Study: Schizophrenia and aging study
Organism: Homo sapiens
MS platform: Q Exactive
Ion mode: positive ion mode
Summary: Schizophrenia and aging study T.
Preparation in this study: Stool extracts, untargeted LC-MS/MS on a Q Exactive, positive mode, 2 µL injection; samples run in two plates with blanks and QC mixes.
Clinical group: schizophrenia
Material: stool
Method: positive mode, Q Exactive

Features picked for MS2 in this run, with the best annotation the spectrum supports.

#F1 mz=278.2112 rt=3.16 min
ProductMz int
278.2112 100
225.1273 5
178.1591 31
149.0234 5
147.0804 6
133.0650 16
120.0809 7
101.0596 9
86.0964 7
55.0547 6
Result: Ion formula C17H28NO2+; adduct and structure open.
Annotated peaks: m/z 278.2112 C17H28NO2+ (precursor); m/z 178.1591 C12H20N+; m/z 147.0804 C10H11O+; m/z 133.0650 C9H9O+; m/z 120.0809 C8H10N+; m/z 101.0596 C5H9O2+; m/z 86.0964 C5H12N+; m/z 55.0547 C4H7+

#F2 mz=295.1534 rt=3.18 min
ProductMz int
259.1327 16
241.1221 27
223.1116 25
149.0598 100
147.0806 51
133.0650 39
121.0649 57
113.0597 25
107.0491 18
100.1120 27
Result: Ion formula C16H23O5+; adduct and structure open.
Annotated peaks: m/z 259.1327 C16H19O3+; m/z 241.1221 C16H17O2+; m/z 223.1116 C16H15O+; m/z 149.0598 C9H9O2+; m/z 147.0806 C10H11O+; m/z 133.0650 C9H9O+; m/z 121.0649 C8H9O+; m/z 113.0597 C6H9O2+; m/z 107.0491 C7H7O+

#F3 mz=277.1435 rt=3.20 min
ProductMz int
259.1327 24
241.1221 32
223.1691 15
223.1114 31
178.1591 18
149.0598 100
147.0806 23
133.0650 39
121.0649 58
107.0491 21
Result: Ion formula C16H21O4+; adduct and structure open.
Annotated peaks: m/z 259.1327 C16H19O3+; m/z 241.1221 C16H17O2+; m/z 223.1114 C16H15O+; m/z 149.0598 C9H9O2+; m/z 147.0806 C10H11O+; m/z 133.0650 C9H9O+; m/z 121.0649 C8H9O+; m/z 107.0491 C7H7O+

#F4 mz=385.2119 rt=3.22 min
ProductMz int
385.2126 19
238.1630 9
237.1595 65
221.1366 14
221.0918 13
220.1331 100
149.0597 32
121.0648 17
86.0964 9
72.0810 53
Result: Ion formula C22H29N2O4+; adduct and structure open.
Annotated peaks: m/z 385.2126 C22H29N2O4+ (precursor); m/z 237.1595 C13H21N2O2+; m/z 221.0918 C11H13N2O3+; m/z 220.1331 C13H18NO2+; m/z 149.0597 C9H9O2+; m/z 121.0648 C8H9O+; m/z 86.0964 C5H12N+; m/z 72.0810 C4H10N+

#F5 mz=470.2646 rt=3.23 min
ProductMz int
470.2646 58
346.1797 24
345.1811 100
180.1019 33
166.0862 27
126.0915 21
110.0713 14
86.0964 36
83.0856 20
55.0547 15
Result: Ion formula C26H36N3O5+; adduct and structure open. Possibly formed in the source.
Annotated peaks: m/z 470.2646 C26H36N3O5+ (precursor); m/z 346.1797 C23H24NO2+; m/z 345.1811 C19H25N2O4+; m/z 180.1019 C10H14NO2+; m/z 166.0862 C9H12NO2+; m/z 126.0915 C7H12NO+; m/z 110.0713 C5H8N3+; m/z 86.0964 C5H12N+; m/z 83.0856 C6H11+; m/z 55.0547 C4H7+

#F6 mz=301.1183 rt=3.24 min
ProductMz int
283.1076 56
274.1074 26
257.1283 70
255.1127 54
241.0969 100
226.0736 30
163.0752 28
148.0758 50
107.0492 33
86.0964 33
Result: Ion formula C16H17N2O4+; adduct and structure open.
Annotated peaks: m/z 283.1076 C16H15N2O3+; m/z 274.1074 C15H16NO4+; m/z 257.1283 C15H17N2O2+; m/z 255.1127 C15H15N2O2+; m/z 241.0969 C14H13N2O2+; m/z 226.0736 C13H10N2O2+•; m/z 163.0752 C10H11O2+; m/z 148.0758 C9H10NO+; m/z 107.0492 C7H7O+

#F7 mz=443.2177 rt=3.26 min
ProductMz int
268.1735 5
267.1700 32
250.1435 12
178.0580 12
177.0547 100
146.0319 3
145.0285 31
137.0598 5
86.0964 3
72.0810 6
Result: Level 3: related to the [M+H]+ ion of Diferuloyl putrescine, COc1cc(C=CC(=O)NCCCCNC(=O)C=Cc2ccc(O)c(OC)c2)ccc1O, with +H2 (+2.0157 Da). That gives C24H30N2O6 ([M+H]+). Reads as two more hydrogens (a reduced form). The formula is firmer than the structure.
Annotated peaks: m/z 267.1700 C14H23N2O3+; m/z 250.1435 C14H20NO3+; m/z 177.0547 C10H9O3+; m/z 145.0285 C9H5O2+

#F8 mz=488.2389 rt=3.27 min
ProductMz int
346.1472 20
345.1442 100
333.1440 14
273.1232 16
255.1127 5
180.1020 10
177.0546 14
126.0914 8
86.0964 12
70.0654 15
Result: Ion formula C25H34N3O7+; adduct and structure open. Class: Tetrapyrroles and derivatives.
Annotated peaks: m/z 345.1442 C18H21N2O5+; m/z 333.1440 C17H21N2O5+; m/z 273.1232 C15H17N2O3+; m/z 255.1127 C15H15N2O2+; m/z 180.1020 C10H14NO2+; m/z 177.0546 C10H9O3+; m/z 126.0914 C7H12NO+; m/z 86.0964 C5H12N+; m/z 70.0654 C4H8N+

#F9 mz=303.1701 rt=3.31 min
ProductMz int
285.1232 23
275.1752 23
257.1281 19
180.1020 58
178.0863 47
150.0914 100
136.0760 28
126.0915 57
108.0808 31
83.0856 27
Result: Ion formula C17H23N2O3+; adduct and structure open.
Annotated peaks: m/z 275.1752 C16H23N2O2+; m/z 257.1281 C15H17N2O2+; m/z 180.1020 C10H14NO2+; m/z 178.0863 C10H12NO2+; m/z 150.0914 C9H12NO+; m/z 136.0760 C8H10NO+; m/z 126.0915 C7H12NO+; m/z 108.0808 C7H10N+; m/z 83.0856 C6H11+

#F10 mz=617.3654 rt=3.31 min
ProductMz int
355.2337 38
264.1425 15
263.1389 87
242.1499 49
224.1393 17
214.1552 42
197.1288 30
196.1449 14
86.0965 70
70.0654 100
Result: Likely formula C31H48N6O7 ([M+H]+, ion C31H49N6O7+).
Annotated peaks: m/z 355.2337 C17H31N4O4+; m/z 263.1389 C14H19N2O3+; m/z 242.1499 C11H20N3O3+; m/z 224.1393 C11H18N3O2+; m/z 214.1552 C10H20N3O2+; m/z 197.1288 C10H17N2O2+; m/z 196.1449 C10H18N3O+; m/z 86.0965 C5H12N+; m/z 70.0654 C4H8N+

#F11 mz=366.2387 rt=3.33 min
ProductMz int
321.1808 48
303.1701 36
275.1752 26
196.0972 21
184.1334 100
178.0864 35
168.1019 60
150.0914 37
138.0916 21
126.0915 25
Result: C19H32N3O4+ fits the precursor and fragments; [M+H]+ of C19H31N3O4. Structure not assigned.
Annotated peaks: m/z 321.1808 C17H25N2O4+; m/z 303.1701 C17H23N2O3+; m/z 275.1752 C16H23N2O2+; m/z 196.0972 C10H14NO3+; m/z 184.1334 C10H18NO2+; m/z 178.0864 C10H12NO2+; m/z 168.1019 C9H14NO2+; m/z 150.0914 C9H12NO+; m/z 138.0916 C8H12NO+; m/z 126.0915 C7H12NO+

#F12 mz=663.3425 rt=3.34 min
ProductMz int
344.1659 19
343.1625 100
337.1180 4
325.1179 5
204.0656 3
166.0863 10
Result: Not annotated.

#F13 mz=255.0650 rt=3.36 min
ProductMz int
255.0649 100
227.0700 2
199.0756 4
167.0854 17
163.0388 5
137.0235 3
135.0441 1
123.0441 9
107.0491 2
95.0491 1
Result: Ion formula C15H11O4+; adduct and structure open.
Annotated peaks: m/z 255.0649 C15H11O4+ (precursor); m/z 227.0700 C14H11O3+; m/z 199.0756 C13H11O2+; m/z 167.0854 C13H11+; m/z 163.0388 C9H7O3+; m/z 137.0235 C7H5O3+; m/z 135.0441 C8H7O2+; m/z 123.0441 C7H7O2+; m/z 107.0491 C7H7O+

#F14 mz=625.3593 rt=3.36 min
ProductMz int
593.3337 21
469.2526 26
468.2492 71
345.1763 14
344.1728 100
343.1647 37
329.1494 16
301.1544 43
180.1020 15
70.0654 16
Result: Likely formula C34H48N4O7 ([M+H]+, ion C34H49N4O7+).
Annotated peaks: m/z 593.3337 C33H45N4O6+; m/z 468.2492 C26H34N3O5+; m/z 344.1728 C19H24N2O4+•; m/z 343.1647 C19H23N2O4+; m/z 329.1494 C18H21N2O4+; m/z 301.1544 C17H21N2O3+; m/z 180.1020 C10H14NO2+; m/z 70.0654 C4H8N+

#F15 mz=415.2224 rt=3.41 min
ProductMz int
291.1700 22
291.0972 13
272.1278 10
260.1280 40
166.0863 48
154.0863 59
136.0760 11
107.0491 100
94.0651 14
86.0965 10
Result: Likely formula C23H30N2O5 ([M+H]+, ion C23H31N2O5+).
Annotated peaks: m/z 291.1700 C16H23N2O3+; m/z 291.0972 C14H15N2O5+; m/z 272.1278 C16H18NO3+; m/z 260.1280 C15H18NO3+; m/z 166.0863 C9H12NO2+; m/z 154.0863 C8H12NO2+; m/z 136.0760 C8H10NO+; m/z 107.0491 C7H7O+; m/z 94.0651 C6H8N+; m/z 86.0965 C5H12N+

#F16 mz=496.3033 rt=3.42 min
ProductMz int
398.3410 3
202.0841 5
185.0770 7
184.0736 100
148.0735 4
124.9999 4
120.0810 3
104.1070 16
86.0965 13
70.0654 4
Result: Lipid PC 15:0 (C23H46NO8P, [M+H]+); chains and positions are not fixed.
Annotated peaks: m/z 202.0841 C5H17NO5P+; m/z 184.0736 C5H15NO4P+; m/z 104.1070 C5H14NO+; m/z 86.0965 C5H12N+

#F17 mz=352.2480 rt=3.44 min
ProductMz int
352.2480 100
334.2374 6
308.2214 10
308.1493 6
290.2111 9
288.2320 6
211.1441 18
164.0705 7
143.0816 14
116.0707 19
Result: Ion formula C20H34NO4+; adduct and structure open.
Annotated peaks: m/z 352.2480 C20H34NO4+ (precursor); m/z 334.2374 C20H32NO3+; m/z 308.2214 C18H30NO3+; m/z 290.2111 C18H28NO2+; m/z 288.2320 C19H30NO+; m/z 164.0705 C9H10NO2+; m/z 116.0707 C5H10NO2+

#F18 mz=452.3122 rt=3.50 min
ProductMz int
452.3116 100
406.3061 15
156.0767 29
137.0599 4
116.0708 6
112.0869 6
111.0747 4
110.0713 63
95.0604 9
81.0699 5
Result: Likely formula C24H41N3O5 ([M+H]+, ion C24H42N3O5+).
Structure candidates for C24H41N3O5 [M+H]+, most likely first: O=C(O)CCCCCCCCCCCCCCCCC(=O)NC(Cc1cnc[nH]1)C(=O)O (in silico) (12%); O=C(CCCCCCCC1OC1CCCCCCCCO)NC(Cc1cnc[nH]1)C(=O)O (in silico) (4%); other (84%)
Annotated peaks: m/z 452.3116 C24H42N3O5+ (precursor); m/z 406.3061 C23H40N3O3+; m/z 156.0767 C6H10N3O2+; m/z 137.0599 C8H9O2+; m/z 116.0708 C5H10NO2+; m/z 112.0869 C5H10N3+; m/z 110.0713 C5H8N3+; m/z 95.0604 C5H7N2+; m/z 81.0699 C6H9+

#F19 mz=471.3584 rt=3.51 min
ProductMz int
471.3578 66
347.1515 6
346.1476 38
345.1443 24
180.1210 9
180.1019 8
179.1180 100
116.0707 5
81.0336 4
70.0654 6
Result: No annotation.

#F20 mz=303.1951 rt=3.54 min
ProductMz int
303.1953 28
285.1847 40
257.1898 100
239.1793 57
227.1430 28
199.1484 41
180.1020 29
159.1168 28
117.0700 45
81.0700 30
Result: Ion formula C19H27O3+; adduct and structure open.
Annotated peaks: m/z 303.1953 C19H27O3+ (precursor); m/z 285.1847 C19H25O2+; m/z 257.1898 C18H25O+; m/z 239.1793 C18H23+; m/z 227.1430 C16H19O+; m/z 199.1484 C15H19+; m/z 159.1168 C12H15+; m/z 117.0700 C9H9+; m/z 81.0700 C6H9+

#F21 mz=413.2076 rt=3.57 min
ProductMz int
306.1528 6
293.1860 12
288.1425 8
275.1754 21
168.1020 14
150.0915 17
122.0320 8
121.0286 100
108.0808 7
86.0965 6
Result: Ion formula C23H29N2O5+; adduct and structure open.
Annotated peaks: m/z 293.1860 C16H25N2O3+; m/z 275.1754 C16H23N2O2+; m/z 168.1020 C9H14NO2+; m/z 150.0915 C9H12NO+; m/z 121.0286 C7H5O2+; m/z 108.0808 C7H10N+; m/z 86.0965 C5H12N+

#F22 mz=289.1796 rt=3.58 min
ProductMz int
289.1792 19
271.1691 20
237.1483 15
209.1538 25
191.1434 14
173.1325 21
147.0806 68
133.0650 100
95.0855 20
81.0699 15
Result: Ion formula C18H25O3+; adduct and structure open.
Annotated peaks: m/z 289.1792 C18H25O3+ (precursor); m/z 271.1691 C18H23O2+; m/z 237.1483 C14H21O3+; m/z 209.1538 C13H21O2+; m/z 191.1434 C13H19O+; m/z 173.1325 C13H17+; m/z 147.0806 C10H11O+; m/z 133.0650 C9H9O+; m/z 95.0855 C7H11+; m/z 81.0699 C6H9+

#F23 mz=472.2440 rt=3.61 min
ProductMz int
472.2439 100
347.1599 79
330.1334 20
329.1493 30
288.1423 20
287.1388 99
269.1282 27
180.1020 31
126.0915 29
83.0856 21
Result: Likely formula C25H33N3O6 ([M+H]+, ion C25H34N3O6+).
Annotated peaks: m/z 472.2439 C25H34N3O6+ (precursor); m/z 347.1599 C18H23N2O5+; m/z 330.1334 C18H20NO5+; m/z 329.1493 C18H21N2O4+; m/z 287.1388 C16H19N2O3+; m/z 269.1282 C16H17N2O2+; m/z 180.1020 C10H14NO2+; m/z 126.0915 C7H12NO+; m/z 83.0856 C6H11+

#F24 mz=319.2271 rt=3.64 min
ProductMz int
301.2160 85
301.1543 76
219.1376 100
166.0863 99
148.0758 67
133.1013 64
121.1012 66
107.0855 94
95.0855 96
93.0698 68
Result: Ion formula C20H31O3+; adduct and structure open.
Annotated peaks: m/z 301.2160 C20H29O2+; m/z 219.1376 C14H19O2+; m/z 133.1013 C10H13+; m/z 121.1012 C9H13+; m/z 107.0855 C8H11+; m/z 95.0855 C7H11+; m/z 93.0698 C7H9+

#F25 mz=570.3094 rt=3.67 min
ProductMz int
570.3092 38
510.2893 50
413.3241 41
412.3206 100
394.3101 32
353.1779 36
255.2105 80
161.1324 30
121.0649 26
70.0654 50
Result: Likely formula C29H47NO8S ([M+H]+, ion C29H48NO8S+).
Annotated peaks: m/z 570.3092 C29H48NO8S+ (precursor); m/z 510.2893 C27H44NO6S+; m/z 412.3206 C27H42NO2+; m/z 394.3101 C27H40NO+; m/z 353.1779 C19H29O4S+; m/z 255.2105 C19H27+; m/z 161.1324 C12H17+; m/z 121.0649 C8H9O+; m/z 70.0654 C4H8N+

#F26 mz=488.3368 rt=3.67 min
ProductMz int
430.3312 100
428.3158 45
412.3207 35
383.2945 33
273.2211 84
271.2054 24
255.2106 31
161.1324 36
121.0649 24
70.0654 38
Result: Ion formula C29H46NO5+; adduct and structure open.
Annotated peaks: m/z 430.3312 C27H44NO3+; m/z 428.3158 C27H42NO3+; m/z 412.3207 C27H42NO2+; m/z 383.2945 C26H39O2+; m/z 273.2211 C19H29O+; m/z 271.2054 C19H27O+; m/z 255.2106 C19H27+; m/z 161.1324 C12H17+; m/z 121.0649 C8H9O+; m/z 70.0654 C4H8N+

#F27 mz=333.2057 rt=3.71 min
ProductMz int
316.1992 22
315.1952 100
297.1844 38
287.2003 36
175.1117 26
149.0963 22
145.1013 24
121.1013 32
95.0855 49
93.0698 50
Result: Likely formula C20H28O4 ([M+H]+, ion C20H29O4+).
Annotated peaks: m/z 315.1952 C20H27O3+; m/z 297.1844 C20H25O2+; m/z 287.2003 C19H27O2+; m/z 175.1117 C12H15O+; m/z 149.0963 C10H13O+; m/z 145.1013 C11H13+; m/z 121.1013 C9H13+; m/z 95.0855 C7H11+; m/z 93.0698 C7H9+

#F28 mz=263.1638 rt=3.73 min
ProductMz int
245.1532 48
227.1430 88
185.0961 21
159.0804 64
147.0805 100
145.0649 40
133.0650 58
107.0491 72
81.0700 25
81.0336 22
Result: Ion formula C16H23O3+; adduct and structure open.
Annotated peaks: m/z 245.1532 C16H21O2+; m/z 227.1430 C16H19O+; m/z 185.0961 C13H13O+; m/z 159.0804 C11H11O+; m/z 147.0805 C10H11O+; m/z 145.0649 C10H9O+; m/z 133.0650 C9H9O+; m/z 107.0491 C7H7O+; m/z 81.0700 C6H9+; m/z 81.0336 C5H5O+

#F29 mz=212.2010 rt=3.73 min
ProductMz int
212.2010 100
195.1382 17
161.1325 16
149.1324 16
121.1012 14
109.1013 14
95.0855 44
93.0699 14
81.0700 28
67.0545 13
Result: Ion formula C13H26NO+; adduct and structure open.
Annotated peaks: m/z 212.2010 C13H26NO+ (precursor); m/z 149.1324 C11H17+; m/z 109.1013 C8H13+; m/z 95.0855 C7H11+; m/z 93.0699 C7H9+; m/z 81.0700 C6H9+; m/z 67.0545 C5H7+

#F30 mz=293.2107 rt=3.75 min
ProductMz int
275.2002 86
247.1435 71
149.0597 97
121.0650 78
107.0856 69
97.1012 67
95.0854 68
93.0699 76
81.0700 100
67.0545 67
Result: Ion formula C18H29O3+; adduct and structure open.
Annotated peaks: m/z 275.2002 C18H27O2+; m/z 149.0597 C9H9O2+; m/z 121.0650 C8H9O+; m/z 107.0856 C8H11+; m/z 97.1012 C7H13+; m/z 95.0854 C7H11+; m/z 93.0699 C7H9+; m/z 81.0700 C6H9+; m/z 67.0545 C5H7+
